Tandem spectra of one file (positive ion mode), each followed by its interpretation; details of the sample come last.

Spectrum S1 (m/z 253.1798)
[69.070] 9 C5H9+
[81.070] 8 C6H9+
[83.086] 7 C6H11+
[95.086] 13 C7H11+
[109.101] 12 C8H13+
[123.117] 7 C9H15+
[133.101] 6 C10H13+
[161.133] 7 C12H17+ loss of C3H8O3
[175.148] 12 C13H19+ loss of C2H6O3
[207.175] 7 C14H23O+ loss of CH2O2
[221.154] 17 C14H21O2+ loss of CH4O
[225.185] 100 C14H25O2+ loss of CO
[235.170] 7 C15H23O2+ loss of H2O
[253.180] 37 precursor
Result: Composition C15H25O3+; not identified further. (p = 1.00). Eluted at 1282 s.

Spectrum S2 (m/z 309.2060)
[59.049] 16 C3H7O+
[95.086] 20 C7H11+
[115.039] 14 C5H7O3+
[133.101] 14 C10H13+
[135.117] 17 C10H15+
[147.117] 15 C11H15+
[149.133] 14 C11H17+
[221.117] 23 C13H17O3+ loss of C5H12O
[221.154] 22 C14H21O2+ loss of C4H8O2
[249.185] 43 C16H25O2+ loss of C2H4O2
[277.180] 100 C17H25O3+ loss of CH4O
[277.217] 26
[291.232] 19
[309.205] 40 precursor
Result: Composition C18H29O4+; not identified further. (p = 0.99). Eluted at 1287 s.

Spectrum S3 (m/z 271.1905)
[57.070] 11 C4H9+
[81.070] 12 C6H9+
[95.086] 14 C7H11+
[109.101] 10 C8H13+
[121.101] 11 C9H13+
[147.117] 17 C11H15+
[161.133] 62 C12H17+
[171.117] 23 C13H15+
[179.143] 25 C12H19O+ loss of C3H8O3
[189.127] 35 C13H17O+ loss of C2H10O3
[207.138] 100 C13H19O2+ loss of C2H8O2
[221.154] 18 C14H21O2+ loss of CH6O2
[239.164] 30 C14H23O3+ loss of CH4O
[271.188] 44 precursor
Result: Ion C15H27O4+, likely [M+H]+ of C15H26O4; structure open. (p = 0.95). Eluted at 1287 s.

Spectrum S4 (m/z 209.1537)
[93.070] 30 C7H9+
[95.086] 37 C7H11+
[107.086] 31 C8H11+
[109.101] 27 C8H13+
[111.081] 32 C7H11O+ loss of C6H10O
[121.101] 28 C9H13+ loss of C4H8O2
[125.096] 29 C8H13O+ loss of C5H8O
[135.117] 100 C10H15+ loss of C3H6O2
[149.133] 62 C11H17+ loss of C2H4O2
[153.127] 50 C10H17O+ loss of C3H4O
[167.143] 68 C11H19O+ loss of C2H2O
[177.128] 52 C12H17O+ loss of CH4O
[191.180] 40
[209.154] 72 precursor
Result: Composition C13H21O2+; not identified further. (p = 1.00). Eluted at 1284 s.

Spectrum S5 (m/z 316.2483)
[81.070] 5 C6H9+
[121.101] 7 C9H13+
[147.117] 10 C11H15+
[183.139] 7 C11H19O2+
[203.180] 10 C15H23+
[217.014] 12
[221.190] 26 C15H25O+ loss of C2H9NO3
[231.174] 8 C16H23O+ loss of CH11NO3
[249.185] 100 C16H25O2+ loss of CH9NO2
[267.196] 44 C16H27O3+ loss of CH7NO
[270.178] 10
[281.211] 27 C17H29O3+ loss of H2O + NH3
[285.207] 19 C16H29O4+ loss of CH5N
[299.221] 11 C17H31O4+ loss of NH3
Result: Composition C17H34NO4+; not identified further. (p = 1.00). Eluted at 1283 s.

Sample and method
Source given for the study: environmental samples
Preparation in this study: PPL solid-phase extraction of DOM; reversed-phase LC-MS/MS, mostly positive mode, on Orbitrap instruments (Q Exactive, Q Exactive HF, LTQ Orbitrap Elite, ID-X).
This injection: extract: PPL solid-phase extraction; material: algae extract 15% in marine DOM; method: laboratory 24
Title: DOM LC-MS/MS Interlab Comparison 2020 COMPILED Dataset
